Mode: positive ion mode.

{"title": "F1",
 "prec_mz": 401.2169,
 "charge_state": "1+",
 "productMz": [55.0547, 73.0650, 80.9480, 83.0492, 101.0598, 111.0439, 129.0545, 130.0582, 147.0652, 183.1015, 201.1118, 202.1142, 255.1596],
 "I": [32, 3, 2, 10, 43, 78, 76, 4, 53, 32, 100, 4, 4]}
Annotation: Composition C20H33O8+; not identified further. Class: Carboxylic acids and derivatives. Estimated probability 1.00. Eluted at 4.3 min.
Peaks:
- 55.0547: C4H7+
- 83.0492: C5H7O+
- 101.0598: C5H9O2+
- 111.0439: C6H7O2+
- 129.0545: C6H9O3+
- 147.0652: C6H11O4+
- 183.1015: C10H15O3+
- 201.1118: C10H17O4+
- 255.1596: C14H23O4+ (loss of C6H10O4)

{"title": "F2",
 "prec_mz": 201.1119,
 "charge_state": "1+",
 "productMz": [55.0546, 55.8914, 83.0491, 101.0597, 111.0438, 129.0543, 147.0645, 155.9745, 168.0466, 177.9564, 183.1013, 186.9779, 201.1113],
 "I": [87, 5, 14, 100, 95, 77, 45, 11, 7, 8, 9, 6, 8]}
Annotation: Composition C10H17O4+; not identified further. Possibly formed in the source. Estimated probability 1.00. Eluted at 4.3 min.
Peaks:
- 55.0546: C4H7+ (loss of C6H10O4)
- 83.0491: C5H7O+ (loss of C5H10O3)
- 101.0597: C5H9O2+ (loss of C5H8O2)
- 111.0438: C6H7O2+ (loss of C4H10O2)
- 129.0543: C6H9O3+ (loss of C4H8O)
- 147.0645: C6H11O4+ (loss of C4H6)
- 183.1013: C10H15O3+ (loss of H2O)
- 201.1113: C10H17O4+ (precursor)

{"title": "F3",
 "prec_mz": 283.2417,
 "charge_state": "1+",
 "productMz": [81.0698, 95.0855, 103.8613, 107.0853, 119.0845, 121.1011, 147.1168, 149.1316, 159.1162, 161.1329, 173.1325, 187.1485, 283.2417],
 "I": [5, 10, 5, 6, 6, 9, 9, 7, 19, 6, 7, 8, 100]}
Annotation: Composition C21H31+; not identified further. Estimated probability 0.99. Eluted at 4.4 min.
Peaks:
- 81.0698: C6H9+
- 95.0855: C7H11+ (loss of C14H20)
- 107.0853: C8H11+ (loss of C13H20)
- 119.0845: C9H11+ (loss of C12H20)
- 121.1011: C9H13+ (loss of C12H18)
- 147.1168: C11H15+ (loss of C10H16)
- 149.1316: C11H17+ (loss of C10H14)
- 159.1162: C12H15+ (loss of C9H16)
- 161.1329: C12H17+ (loss of C9H14)
- 173.1325: C13H17+ (loss of C8H14)
- 187.1485: C14H19+ (loss of C7H12)
- 283.2417: C21H31+ (precursor)
Ranked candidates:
- C=CC1CCC2C3C(O)CC4CC(O)CCC4(C)C3CCC12C as [M+H-2H2O]+: 0.05
- C=C1CCC(=CC=C2CCCC3(C)C(C)CCC23)C(=C)C1 as [M+H]+: 0.04
- CC1CC(O)CC2=CCC3C(CCC4(C)C3CCC4(C)O)C21C as [M+H-2H2O]+: 0.04
- pregnenediol, CC(O)C1CCC2C3CC=C4CC(O)CCC4(C)C3CCC12C as [M+H-2H2O]+: 0.03
- none of these: 0.84

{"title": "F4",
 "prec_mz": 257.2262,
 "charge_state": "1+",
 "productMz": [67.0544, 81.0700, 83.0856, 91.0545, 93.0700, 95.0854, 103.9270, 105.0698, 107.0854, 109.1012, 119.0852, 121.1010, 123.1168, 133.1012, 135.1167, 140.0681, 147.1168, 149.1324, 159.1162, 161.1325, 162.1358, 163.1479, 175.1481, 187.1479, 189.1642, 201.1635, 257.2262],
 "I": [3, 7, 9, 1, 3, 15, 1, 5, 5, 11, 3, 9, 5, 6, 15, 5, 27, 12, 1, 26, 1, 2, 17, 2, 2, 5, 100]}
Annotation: Composition C19H29+; not identified further. Class: Steroids and steroid derivatives. Estimated probability 1.00. Eluted at 4.5 min.
Peaks:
- 67.0544: C5H7+ (loss of C14H22)
- 81.0700: C6H9+ (loss of C13H20)
- 83.0856: C6H11+ (loss of C13H18)
- 91.0545: C7H7+ (loss of C12H22)
- 93.0700: C7H9+ (loss of C12H20)
- 95.0854: C7H11+ (loss of C12H18)
- 105.0698: C8H9+ (loss of C11H20)
- 107.0854: C8H11+ (loss of C11H18)
- 109.1012: C8H13+ (loss of C11H16)
- 119.0852: C9H11+ (loss of C10H18)
- 121.1010: C9H13+ (loss of C10H16)
- 123.1168: C9H15+ (loss of C10H14)
- 133.1012: C10H13+ (loss of C9H16)
- 135.1167: C10H15+ (loss of C9H14)
- 147.1168: C11H15+ (loss of C8H14)
- 149.1324: C11H17+ (loss of C8H12)
- 159.1162: C12H15+ (loss of C7H14)
- 161.1325: C12H17+ (loss of C7H12)
- 163.1479: C12H19+ (loss of C7H10)
- 175.1481: C13H19+ (loss of C6H10)
- 187.1479: C14H19+ (loss of C5H10)
- 189.1642: C14H21+ (loss of C5H8)
- 201.1635: C15H21+ (loss of C4H8)
- 257.2262: C19H29+ (precursor)
Ranked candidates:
- Androstane-3,17-diol, CC12CCC3C(CCC4CC(O)CCC43C)C1CCC2O as [M+H-2H2O]+: 0.17
- CC12CCCC1C1CC=C3CC(O)CCC3(C)C1CC2 as [M+H-H2O]+: 0.09
- CC12CCCC=C1CCC1C2CCC2(C)C(O)CCC12 as [M+H-H2O]+: 0.09
- none of these: 0.65

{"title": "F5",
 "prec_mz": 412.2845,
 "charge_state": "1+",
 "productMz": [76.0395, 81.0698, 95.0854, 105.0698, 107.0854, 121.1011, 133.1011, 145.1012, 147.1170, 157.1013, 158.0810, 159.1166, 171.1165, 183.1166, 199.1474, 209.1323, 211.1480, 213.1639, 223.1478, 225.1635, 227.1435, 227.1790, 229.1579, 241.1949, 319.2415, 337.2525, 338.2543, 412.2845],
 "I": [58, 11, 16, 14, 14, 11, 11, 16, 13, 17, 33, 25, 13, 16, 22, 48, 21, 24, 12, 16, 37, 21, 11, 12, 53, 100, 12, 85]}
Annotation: Composition C26H38NO3+; not identified further. Class: Steroids and steroid derivatives. Estimated probability 0.99. Eluted at 4.5 min.
Peaks:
- 76.0395: C2H6NO2+
- 81.0698: C6H9+
- 95.0854: C7H11+
- 105.0698: C8H9+
- 107.0854: C8H11+
- 121.1011: C9H13+
- 133.1011: C10H13+
- 145.1012: C11H13+
- 147.1170: C11H15+
- 157.1013: C12H13+
- 158.0810: C7H12NO3+
- 159.1166: C12H15+
- 171.1165: C13H15+
- 183.1166: C14H15+
- 199.1474: C15H19+
- 209.1323: C16H17+
- 211.1480: C16H19+
- 213.1639: C16H21+ (loss of C10H17NO3)
- 223.1478: C17H19+ (loss of C9H19NO3)
- 225.1635: C17H21+ (loss of C9H17NO3)
- 227.1435: C16H19O+ (loss of C10H19NO2)
- 227.1790: C17H23+ (loss of C9H15NO3)
- 229.1579: C16H21O+ (loss of C10H17NO2)
- 241.1949: C18H25+ (loss of C8H13NO3)
- 319.2415: C24H31+ (loss of C2H7NO3)
- 337.2525: C24H33O+ (loss of C2H5NO2)
- 412.2845: C26H38NO3+ (precursor)

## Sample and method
Sample origin: Homo sapiens
Mass spectrometer: Q Exactive
Time: Visit2
Sampling clock time: 11:15
Material: blood plasma
Method: C18 positive mode Q Exactive
Extract: methanol-water (4:1)
Clinical group: sleep deprivation
Project: ONR Primary - Human-Plasma
